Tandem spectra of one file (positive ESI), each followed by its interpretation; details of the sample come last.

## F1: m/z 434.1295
53.0395 <0.080> (C4H5+),
55.0186 <0.112> (C3H3O+),
56.9657 <0.091>,
57.0344 <0.084> (C3H5O+),
61.0292 <0.053> (C2H5O2+),
69.0343 <0.289> (C4H5O+),
71.0497 <0.064> (C4H7O+),
73.0290 <0.096> (C3H5O2+),
81.0341 <0.398> (C5H5O+),
85.0290 <1.000> (C4H5O2+),
86.0971 <0.040>,
87.0083 <0.371> (C3H3O3+),
97.0289 <0.449> (C5H5O2+),
99.0445 <0.217> (C5H7O2+),
105.0186 <0.542> (C3H5O4+),
108.0450 <0.037>,
109.0287 <0.418> (C6H5O2+),
111.0441 <0.036>,
117.0186 <0.056> (C4H5O4+),
118.0865 <0.064>,
127.0391 <0.851> (C6H7O3+),
129.0188 <0.036>,
131.0495 <0.055> (C9H7O+),
145.0495 <0.426> (C6H9O4+),
151.0390 <0.330> (C8H7O3+),
159.0288 <0.253> (C6H7O5+),
169.0491 <0.111> (C8H9O4+),
206.0909 <0.043>,
213.0394 <0.052> (C9H9O6+),
231.0500 <0.241> (C9H11O7+),
237.0069 <0.052>,
255.0170 <0.083>,
273.0277 <0.063>,
399.0913 <0.048>,
411.0586 <0.040>,
429.0695 <0.136>
Assignment: C17H24NO12+; most likely C17H20O12 as [M+NH4]+. No structure assigned. Estimated probability 0.98. CE 27.5.

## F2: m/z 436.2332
81.0704 <0.022>,
91.0549 <0.044> (C7H7+),
103.0546 <0.023>,
105.0702 <0.037>,
107.0496 <0.047> (C7H7O+),
108.0574 <0.022>,
121.0647 <0.052> (C8H9O+),
122.0364 <0.054>,
131.0492 <0.054> (C9H7O+),
133.0649 <0.171> (C9H9O+),
136.0518 <0.059>,
137.0598 <0.823> (C8H9O2+),
145.0648 <0.023>,
146.0731 <0.043>,
147.0804 <0.089> (C10H11O+),
150.0676 <0.020>,
151.0754 <1.000> (C9H11O2+),
152.0788 <0.033>,
163.0753 <0.127> (C10H11O2+),
165.0913 <0.063> (C10H13O2+),
175.0759 <0.022>,
177.0910 <0.232> (C11H13O2+),
181.0860 <0.143> (C10H13O3+),
188.0827 <0.022>,
189.0907 <0.048> (C12H13O2+),
203.1067 <0.067> (C13H15O2+),
217.1224 <0.039>,
224.2012 <0.056> (C14H26NO+),
309.1485 <0.106> (C20H21O3+),
326.1509 <0.059>,
341.1747 <0.291> (C21H25O4+ (C2H9NO3 lost)),
342.1776 <0.021>
Assignment: C23H34NO7+; most likely C23H30O7 as [M+NH4]+. No structure assigned. Likely class: Dibenzylbutane lignans. Estimated probability 1.00. CE 27.5.

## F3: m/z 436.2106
55.0186 <0.125> (C3H3O+),
55.0550 <0.099> (C4H7+),
57.0707 <0.061> (C4H9+),
58.9958 <0.091> (C2H3S+),
62.9907 <0.104> (CH3OS+),
67.0550 <0.095> (C5H7+),
69.0706 <1.000> (C5H9+),
74.0067 <0.194> (C2H4NS+),
76.0223 <0.062> (C2H6NS+),
84.0450 <0.438> (C4H6NO+),
86.9905 <0.086> (C3H3OS+),
87.0269 <0.371> (C4H7S+),
88.0221 <0.117> (C3H6NS+),
111.1172 <0.131> (C8H15+),
112.0397 <0.154> (C5H6NO2+),
116.0168 <0.358> (C4H6NOS+),
129.0659 <0.110> (C5H9N2O2+),
130.0500 <0.562> (C5H8NO3+),
135.1169 <0.075> (C10H15+),
143.0890 <0.222> (C8H15S+),
144.0116 <0.181> (C5H6NO2S+),
145.0606 <0.098> (C5H9N2O3+),
159.0837 <0.181> (C8H15OS+),
161.0995 <0.269> (C8H17OS+),
162.0220 <0.892> (C5H8NO3S+),
169.1044 <0.113> (C10H17S+),
177.0327 <0.107>,
186.1312 <0.085> (C10H20NS+),
187.1152 <0.210> (C10H19OS+),
204.1419 <0.128> (C10H22NOS+),
272.1314 <0.418> (C13H22NO3S+),
289.1578 <0.165> (C13H25N2O3S+),
290.1417 <0.699> (C13H24NO4S+),
307.1684 <0.450> (C13H27N2O4S+),
361.1790 <0.350> (C16H29N2O5S+ (C2H5NO2 lost)),
436.2097 <0.146> (C18H34N3O7S+ (precursor))
Assignment: C18H34N3O7S+; most likely C18H33N3O7S as [M+H]+. No structure assigned. Likely class: Carboxylic acids and derivatives. Estimated probability 0.96. CE 27.5.

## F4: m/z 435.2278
91.0546 <0.047> (C7H7+),
92.0500 <0.050> (C6H6N+),
115.0544 <0.026>,
117.0576 <0.024>,
117.0699 <0.034>,
118.0654 <0.626> (C8H8N+),
130.0649 <0.023>,
132.0808 <0.023>,
142.0652 <0.048> (C10H8N+),
143.0733 <0.038>,
144.0808 <0.236> (C10H10N+),
146.0600 <1.000> (C9H8NO+),
147.0631 <0.024>,
170.0601 <0.072> (C11H8NO+),
188.0705 <0.695> (C11H10NO2+),
189.0740 <0.023>,
202.1595 <0.051> (C14H20N+),
230.1538 <0.588> (C15H20NO+),
231.1579 <0.021>,
248.1644 <0.903> (C15H22NO2+),
249.1686 <0.044>,
435.2285 <0.457> (C26H31N2O4+ (precursor))
Assignment: Ion formula C26H31N2O4+; adduct and structure open. Estimated probability 0.98. CE 27.5.

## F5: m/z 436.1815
57.0343 <0.029>,
69.0343 <0.119> (C4H5O+),
79.0548 <0.038>,
85.0290 <0.077> (C4H5O2+),
87.0446 <0.078> (C4H7O2+),
95.0495 <0.027>,
97.0288 <0.077> (C5H5O2+),
106.0654 <0.021>,
107.0495 <1.000> (C7H7O+),
115.0393 <0.125> (C5H7O3+),
121.0650 <0.022>,
131.0492 <0.064> (C9H7O+),
133.0496 <0.131> (C5H9O4+),
149.0599 <0.020>,
173.0598 <0.038>,
177.0916 <0.021>,
191.0703 <0.065> (C11H11O3+),
197.0814 <0.028>,
239.0917 <0.034>,
291.0648 <0.027>
Assignment: C18H30NO11+; most likely C18H26O11 as [M+NH4]+. No structure assigned. Estimated probability 0.96. CE 27.5.
Candidates for C18H26O11 [M+NH4]+, with the chance of each: OCc1ccccc1OC1OC(COC2OCC(O)(CO)C2O)C(O)C(O)C1O 0.07; OCc1ccc(OC2OC(COC3OCC(O)(CO)C3O)C(O)C(O)C2O)cc1 0.07; OCC1(O)COC(OCC2OC(OCc3ccc(O)cc3)C(O)C(O)C2O)C1O 0.06; OCC1OC(OCc2ccc(O)cc2)C(O)C(O)C1(O)C1OCC(O)(CO)C1O 0.04; something else 0.76

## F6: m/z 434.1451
69.9292 <0.026>,
121.0286 <0.031>,
135.0444 <0.066> (C8H7O2+),
149.0235 <0.365> (C8H5O3+),
151.0756 <0.035>,
163.0390 <0.482> (C9H7O3+),
181.0861 <0.114> (C10H13O3+),
193.0497 <0.325> (C10H9O4+),
207.0652 <1.000> (C11H11O4+),
208.0682 <0.039>,
237.0759 <0.658> (C12H13O5+),
238.0800 <0.032>,
359.0766 <0.021>,
373.0923 <0.159> (C19H17O8+ (C2H7NO lost)),
385.0912 <0.066> (C20H17O8+ (CH7NO lost)),
399.1072 <0.263> (C21H19O8+ (H2O + NH3 lost)),
399.1798 <0.032>,
417.1908 <0.034>
Assignment: C21H24NO9+; most likely C21H20O9 as [M+NH4]+. No structure assigned. Estimated probability 0.99. CE 27.5.
Candidates for C21H20O9 [M+NH4]+, with the chance of each: COC(=O)c1ccc(C(=O)OCCOC(=O)c2ccc(C(=O)OCCO)cc2)cc1 0.18; something else 0.82

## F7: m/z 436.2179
53.0395 <0.070> (C4H5+),
55.0187 <0.078> (C3H3O+),
55.0551 <0.037> (C4H7+),
57.0343 <0.047> (C3H5O+),
61.0292 <0.042> (C2H5O2+),
67.0552 <0.063> (C5H7+),
69.0343 <0.210> (C4H5O+),
69.0708 <0.042> (C5H9+),
71.0499 <0.059> (C4H7O+),
73.0291 <0.052> (C3H5O2+),
79.0549 <0.139> (C6H7+),
81.0342 <0.199> (C5H5O+),
81.0704 <0.103> (C6H9+),
85.0290 <0.629> (C4H5O2+),
87.0082 <0.230>,
91.0548 <0.190> (C7H7+),
93.0704 <0.871> (C7H9+),
95.0496 <0.069> (C6H7O+),
95.0860 <0.128> (C7H11+),
97.0289 <0.281> (C5H5O2+),
97.0653 <0.071> (C6H9O+),
99.0445 <0.108> (C5H7O2+),
105.0186 <0.288>,
105.0451 <0.040>,
105.0703 <0.083> (C8H9+),
107.0859 <1.000> (C8H11+),
109.0288 <0.222> (C6H5O2+),
109.0651 <0.046> (C7H9O+),
109.1016 <0.077> (C8H13+),
119.0861 <0.035> (C9H11+),
127.0391 <0.477> (C6H7O3+),
135.1169 <0.643> (C10H15+),
145.0495 <0.242> (C6H9O4+),
153.1272 <0.083>,
159.0289 <0.184> (C6H7O5+),
231.0500 <0.126>
Assignment: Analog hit: 2-[(2E)-4-hydroxy-3,7-dimethylocta-2,6-dienoxy]-6-(hydroxymethyl)oxane-3,4,5-triol | CC(C)=CCC(O)C(C)=CCOC1OC(CO)C(O)C(O)C1O | [M+NH4]+ | delta +86.0004 | +C3H2O3. So [M+NH4]+ of C19H30O10. Most simply a malonyl group added, position undetermined. The link is tentative. CE 27.5.

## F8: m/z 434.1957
55.0551 <0.046> (C4H7+),
57.0344 <0.059> (C3H5O+),
58.9958 <0.140> (C2H3S+),
61.0115 <0.044> (C2H5S+),
67.0550 <0.166> (C5H7+),
69.0706 <0.027>,
71.0863 <0.118> (C5H11+),
76.0223 <0.667> (C2H6NS+),
79.0549 <0.032>,
81.0705 <0.044> (C6H9+),
83.0611 <0.038>,
83.0862 <0.027>,
84.0450 <0.212> (C4H6NO+),
89.0062 <0.127> (C3H5OS+),
97.1017 <0.067> (C7H13+),
99.0809 <0.139> (C6H11O+),
107.0859 <0.044> (C8H11+),
109.1016 <0.147> (C8H13+),
116.0168 <0.133> (C4H6NOS+),
126.1279 <0.037>,
127.1119 <0.283> (C8H15O+),
129.0658 <0.044> (C5H9N2O2+),
130.0499 <0.078> (C5H8NO3+),
142.0321 <0.051> (C6H8NOS+),
144.0114 <0.072> (C5H6NO2S+),
159.0838 <1.000> (C8H15OS+),
162.0220 <0.258> (C5H8NO3S+),
179.0485 <0.415>,
184.1156 <0.045> (C10H18NS+),
202.1259 <0.233> (C10H20NOS+),
233.0592 <0.071>,
287.1422 <0.896> (C13H23N2O3S+),
288.1259 <0.035>,
305.1526 <0.129> (C13H25N2O4S+),
359.1632 <0.229> (C16H27N2O5S+ (C2H5NO2 lost)),
434.1939 <0.066> (C18H32N3O7S+ (precursor))
Assignment: C18H32N3O7S+; most likely C18H31N3O7S as [M+H]+. No structure assigned. Estimated probability 0.97. CE 27.5.
Candidates for C18H31N3O7S [M+H]+, with the chance of each: CCCCCC(=O)CCSCC(NC(=O)CCC(N)C(=O)O)C(=O)NCC(=O)O (in silico) 0.21; something else 0.79

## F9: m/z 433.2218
91.0547 <0.052> (C7H7+),
107.0496 <0.068> (C7H7O+),
108.0574 <0.037>,
121.0651 <0.032> (C8H9O+),
131.0491 <0.023> (C9H7O+),
133.0649 <0.025> (C9H9O+),
135.0440 <0.030> (C8H7O2+),
136.0520 <0.087>,
137.0598 <0.062> (C8H9O2+),
145.0648 <0.022> (C10H9O+),
147.0804 <0.044> (C10H11O+),
148.0519 <0.099>,
151.0754 <1.000> (C9H11O2+),
152.0786 <0.028>,
161.0599 <0.028> (C10H9O2+),
163.0753 <0.047> (C10H11O2+),
165.0911 <0.091> (C10H13O2+),
166.0625 <0.084>,
175.0755 <0.022> (C11H11O2+),
176.0831 <0.034>,
177.0910 <0.116> (C11H13O2+),
181.0859 <0.629>,
182.0898 <0.022>,
189.0910 <0.036> (C12H13O2+),
191.1067 <0.041> (C12H15O2+),
193.0860 <0.037> (C11H13O3+),
195.1017 <0.043>,
203.1065 <0.029> (C13H15O2+),
207.1015 <0.050>,
217.1221 <0.033> (C14H17O2+),
233.1170 <0.024>,
340.1668 <0.138> (C21H24O4+•),
355.1901 <0.069> (C22H27O4+ (C2H6O3 lost)),
384.1925 <0.024>,
400.1876 <0.050>,
415.2115 <0.040>
Assignment: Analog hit: 4-[(2R,3R)-3-[(3,4-dimethoxyphenyl)methyl]-4-methoxy-2-(methoxymethyl)butyl]-1,2-dimethoxybenzene | COCC(Cc1ccc(OC)c(OC)c1)C(COC)Cc1ccc(OC)c(OC)c1 | [M+H]+ | delta +13.9793 | +O -H2. Ion C24H33O7+, neutral C24H32O7. The scaffold is a hypothesis. CE 27.5.

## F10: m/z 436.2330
91.0548 <0.042> (C7H7+),
103.0548 <0.028>,
105.0703 <0.036>,
107.0495 <0.052> (C7H7O+),
121.0650 <0.066> (C8H9O+),
122.0363 <0.065>,
131.0494 <0.044> (C9H7O+),
133.0648 <0.217> (C9H9O+),
135.0802 <0.031>,
136.0519 <0.068>,
137.0597 <1.000> (C8H9O2+),
145.0645 <0.021>,
146.0725 <0.048>,
147.0805 <0.108> (C10H11O+),
150.0674 <0.026>,
151.0753 <0.922> (C9H11O2+),
152.0784 <0.030>,
162.0673 <0.021>,
163.0752 <0.118> (C10H11O2+),
165.0911 <0.090> (C10H13O2+),
177.0910 <0.268> (C11H13O2+),
188.0835 <0.020>,
189.0908 <0.052> (C12H13O2+),
191.1068 <0.022>,
203.1064 <0.058> (C13H15O2+),
217.1222 <0.037>,
309.1484 <0.159> (C20H21O3+),
326.1512 <0.079>,
341.1746 <0.304> (C21H25O4+ (C2H9NO3 lost)),
436.2310 <0.192> (C23H34NO7+ (precursor))
Assignment: C23H34NO7+; most likely C23H30O7 as [M+NH4]+. No structure assigned. Estimated probability 1.00. CE 27.5.

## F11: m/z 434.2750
55.0552 <0.095> (C4H7+),
67.0551 <0.242> (C5H7+),
69.0342 <0.070> (C4H5O+),
79.0549 <0.264> (C6H7+),
81.0705 <1.000> (C6H9+),
85.0292 <0.175> (C4H5O2+),
91.0548 <0.277> (C7H7+),
93.0705 <0.592> (C7H9+),
95.0497 <0.097> (C6H7O+),
95.0860 <0.410> (C7H11+),
97.0656 <0.081> (C6H9O+),
105.0187 <0.078> (C3H5O4+),
105.0702 <0.442> (C8H9+),
107.0859 <0.392> (C8H11+),
109.0653 <0.076> (C7H9O+),
109.1017 <0.301> (C8H13+),
111.0806 <0.101> (C7H11O+),
117.0702 <0.078> (C9H9+),
119.0859 <0.337> (C9H11+),
121.1013 <0.241> (C9H13+),
123.1174 <0.100> (C9H15+),
131.0862 <0.139> (C10H11+),
133.1014 <0.283> (C10H13+),
135.1173 <0.191> (C10H15+),
137.0965 <0.097> (C9H13O+),
145.0492 <0.082> (C6H9O4+),
145.1011 <0.408> (C11H13+),
147.1172 <0.100> (C11H15+),
151.1120 <0.096> (C10H15O+),
159.1164 <0.305> (C12H15+),
161.1329 <0.122> (C12H17+),
163.1123 <0.290> (C11H15O+),
167.0707 <0.089> (C9H11O3+),
173.1332 <0.077> (C13H17+),
201.1637 <0.442> (C15H21+),
219.1743 <0.549> (C15H23O+)
Assignment: C21H40NO8+; most likely C21H36O8 as [M+NH4]+. No structure assigned. Estimated probability 0.96. CE 27.5.

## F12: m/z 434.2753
55.0550 <0.154> (C4H7+),
67.0550 <0.169> (C5H7+),
69.0343 <0.084> (C4H5O+),
69.0706 <0.152> (C5H9+),
71.0499 <0.169> (C4H7O+),
79.0549 <0.254> (C6H7+),
81.0706 <0.653> (C6H9+),
85.0290 <0.200> (C4H5O2+),
85.0653 <0.165> (C5H9O+),
91.0547 <0.255> (C7H7+),
93.0705 <0.647> (C7H9+),
95.0498 <0.081> (C6H7O+),
95.0861 <0.323> (C7H11+),
105.0703 <0.520> (C8H9+),
107.0859 <1.000> (C8H11+),
109.1015 <0.374> (C8H13+),
111.0807 <0.081> (C7H11O+),
117.0704 <0.097> (C9H9+),
119.0860 <0.228> (C9H11+),
121.1014 <0.534> (C9H13+),
123.1170 <0.265> (C9H15+),
125.0962 <0.121> (C8H13O+),
131.0852 <0.154> (C10H11+),
133.1013 <0.398> (C10H13+),
135.1171 <0.132> (C10H15+),
143.1067 <0.186> (C8H15O2+),
145.1011 <0.293> (C11H13+),
149.1326 <0.579> (C11H17+),
151.1117 <0.091> (C10H15O+),
159.1168 <0.208> (C12H15+),
161.1328 <0.173> (C12H17+),
167.1432 <0.330> (C11H19O+),
201.1637 <0.261> (C15H21+),
219.1747 <0.397> (C15H23O+),
237.1853 <0.100> (C15H25O2+),
416.2046 <0.112>
Assignment: C21H40NO8+; most likely C21H36O8 as [M+NH4]+. No structure assigned. Estimated probability 0.97. CE 27.5.

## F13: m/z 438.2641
79.0549 <0.155> (C6H7+),
91.0554 <0.013>,
93.0709 <0.012>,
95.0501 <0.013>,
103.0547 <0.310> (C8H7+),
105.0703 <0.024> (C8H9+),
106.0658 <0.022> (C7H8N+),
107.0495 <0.161> (C7H7O+),
118.0651 <0.027> (C8H8N+),
121.0656 <0.012>,
131.0493 <0.098> (C9H7O+),
131.0724 <0.018>,
132.0815 <0.012>,
134.0972 <0.011>,
146.0965 <0.024> (C10H12N+),
149.0233 <0.018>,
151.0754 <0.063> (C9H11O2+),
160.1124 <0.037> (C11H14N+),
181.0860 <0.039> (C10H13O3+),
193.0499 <0.020>,
244.2063 <0.043> (C17H26N+),
272.2008 <0.255> (C18H26NO+),
273.2048 <0.012>,
290.2111 <0.047> (C18H28NO2+),
294.1491 <0.012>,
385.2012 <0.015>,
392.2591 <0.016>,
420.2532 <0.517> (C27H34NO3+ (H2O lost)),
421.2572 <0.040>,
438.2639 <1.000> (C27H36NO4+ (precursor))
Assignment: Tentative composition C27H36NO4+. Estimated probability 0.84. CE 27.5.

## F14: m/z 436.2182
53.0395 <0.040> (C4H5+),
55.0186 <0.047> (C3H3O+),
55.0552 <0.073> (C4H7+),
57.0344 <0.053> (C3H5O+),
67.0552 <0.060> (C5H7+),
69.0343 <0.182> (C4H5O+),
69.0706 <0.067> (C5H9+),
71.0498 <0.038>,
79.0549 <0.129> (C6H7+),
81.0343 <0.198> (C5H5O+),
81.0707 <0.144> (C6H9+),
83.0863 <0.038>,
85.0292 <0.579> (C4H5O2+),
87.0083 <0.301> (C3H3O3+),
91.0548 <0.162> (C7H7+),
93.0705 <0.816> (C7H9+),
94.0742 <0.036>,
95.0498 <0.087> (C6H7O+),
95.0862 <0.261> (C7H11+),
97.0289 <0.273> (C5H5O2+),
99.0445 <0.103> (C5H7O2+),
105.0186 <0.351> (C3H5O4+),
105.0703 <0.087> (C8H9+),
107.0860 <1.000> (C8H11+),
108.0892 <0.042>,
109.0288 <0.132> (C6H5O2+),
109.0652 <0.038>,
109.1013 <0.037>,
119.0859 <0.047> (C9H11+),
127.0392 <0.457> (C6H7O3+),
135.1170 <0.693> (C10H15+),
137.1331 <0.039>,
145.0498 <0.252> (C6H9O4+),
153.1273 <0.076> (C10H17O+),
159.0292 <0.097> (C6H7O5+),
231.0500 <0.154> (C9H11O7+)
Assignment: C19H34NO10+; most likely C19H30O10 as [M+NH4]+. No structure assigned. Estimated probability 0.98. CE 27.5.
Candidates for C19H30O10 [M+NH4]+, with the chance of each: CC(C)C1=CC(OC2OC(COC(=O)CC(=O)O)C(O)C(O)C2O)C(C)(O)CC1 0.11; CC(C)C1=C(OC2OC(COC(=O)CC(=O)O)C(O)C(O)C2O)CC(C)(O)CC1 0.04; something else 0.85

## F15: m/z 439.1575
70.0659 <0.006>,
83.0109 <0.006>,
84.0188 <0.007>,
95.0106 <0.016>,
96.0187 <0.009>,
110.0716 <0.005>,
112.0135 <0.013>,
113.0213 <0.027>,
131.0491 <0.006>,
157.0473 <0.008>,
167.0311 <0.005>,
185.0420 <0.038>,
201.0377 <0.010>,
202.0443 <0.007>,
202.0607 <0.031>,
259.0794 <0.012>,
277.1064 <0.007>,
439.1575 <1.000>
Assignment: Unassigned. CE 27.5.

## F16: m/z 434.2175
79.0550 <0.038>,
91.0546 <0.032>,
105.0703 <0.047> (C8H9+),
107.0495 <0.035>,
121.0652 <0.049> (C8H9O+),
131.0493 <0.036>,
133.0649 <0.195> (C9H9O+),
135.0441 <1.000> (C8H7O2+),
136.0528 <0.044>,
145.0651 <0.041> (C10H9O+),
146.0728 <0.046>,
147.0805 <0.079> (C10H11O+),
149.0600 <0.039>,
150.0679 <0.026>,
151.0754 <0.737> (C9H11O2+),
152.0785 <0.020>,
161.0597 <0.034>,
163.0754 <0.120> (C10H11O2+),
165.0910 <0.136> (C10H13O2+),
177.0910 <0.270> (C11H13O2+),
187.0754 <0.020>,
189.0904 <0.030>,
191.1071 <0.020>,
201.0910 <0.055> (C13H13O2+),
203.1066 <0.055> (C13H15O2+),
217.1222 <0.034>,
309.1482 <0.070> (C20H21O3+),
324.1351 <0.072>,
339.1591 <0.339> (C21H23O4+ (C2H9NO3 lost)),
340.1615 <0.024>,
357.1696 <0.020>
Assignment: Ion formula C23H32NO7+; adduct and structure open. Estimated probability 1.00. CE 27.5.

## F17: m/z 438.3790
55.0551 <0.047> (C4H7+),
57.0707 <0.826> (C4H9+),
69.0707 <0.081> (C5H9+),
71.0863 <0.683> (C5H11+),
83.0860 <0.038>,
85.1018 <0.424> (C6H13+),
87.0447 <0.027>,
89.0602 <1.000>,
97.1015 <0.029>,
99.1173 <0.062> (C7H15+),
113.1327 <0.079> (C8H17+),
127.1483 <0.035>,
130.0866 <0.022>,
133.0859 <0.618>,
151.0755 <0.021>,
151.0965 <0.046> (C6H15O4+),
177.1119 <0.168>,
195.1225 <0.041> (C8H19O5+),
221.1385 <0.038>,
239.1488 <0.644> (C10H23O6+),
240.1540 <0.023>,
271.2630 <0.040>,
315.2887 <0.026>,
421.3519 <0.561> (C23H49O6+ (NH3 lost)),
422.3539 <0.036>
Assignment: C23H52NO6+; most likely C23H48O6 as [M+NH4]+. No structure assigned. Likely class: Organooxygen compounds. Estimated probability 0.99. CE 27.5.
Candidates for C23H48O6 [M+NH4]+, with the chance of each: 2-[2-[2-[2-(2-tridecoxyethoxy)ethoxy]ethoxy]ethoxy]ethanol, CCCCCCCCCCCCCOCCOCCOCCOCCOCCO 0.30; something else 0.70

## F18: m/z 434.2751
55.0550 <0.116> (C4H7+),
67.0551 <0.224> (C5H7+),
69.0707 <0.119> (C5H9+),
71.0498 <0.463> (C4H7O+),
79.0549 <0.237> (C6H7+),
81.0706 <0.809> (C6H9+),
85.0289 <0.239> (C4H5O2+),
91.0549 <0.274> (C7H7+),
93.0704 <0.854> (C7H9+),
95.0497 <0.102> (C6H7O+),
95.0861 <0.627> (C7H11+),
97.0291 <0.115> (C5H5O2+),
105.0703 <0.797> (C8H9+),
107.0859 <0.782> (C8H11+),
109.1015 <0.432> (C8H13+),
117.0700 <0.106>,
119.0856 <0.445> (C9H11+),
121.1015 <0.353> (C9H13+),
123.1172 <0.209> (C9H15+),
125.0962 <0.200> (C8H13O+),
127.0392 <0.136>,
131.0857 <0.200> (C10H11+),
133.1012 <1.000> (C10H13+),
135.1169 <0.119> (C10H15+),
143.1068 <0.347>,
145.1011 <0.543> (C11H13+),
147.1170 <0.181> (C11H15+),
149.1320 <0.261> (C11H17+),
151.1119 <0.150> (C10H15O+),
159.1170 <0.430> (C12H15+),
161.1325 <0.230> (C12H17+),
163.1116 <0.123> (C11H15O+),
167.1430 <0.506>,
201.1636 <0.643> (C15H21+),
219.1743 <0.970> (C15H23O+),
237.1852 <0.191>
Assignment: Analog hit: a known compound | CC(=O)CCC1=C(C)C(OC2OC(CO)C(O)C(O)C2O)C(O)CC1(C)C | [M+NH4]+ | delta +28.0313 | +C2H4. Formula C21H36O8, [M+NH4]+. The scaffold is a hypothesis. CE 27.5.

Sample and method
Source given for the study: Rostellularia procumbens
MS platform: Q Exactive
Dataset: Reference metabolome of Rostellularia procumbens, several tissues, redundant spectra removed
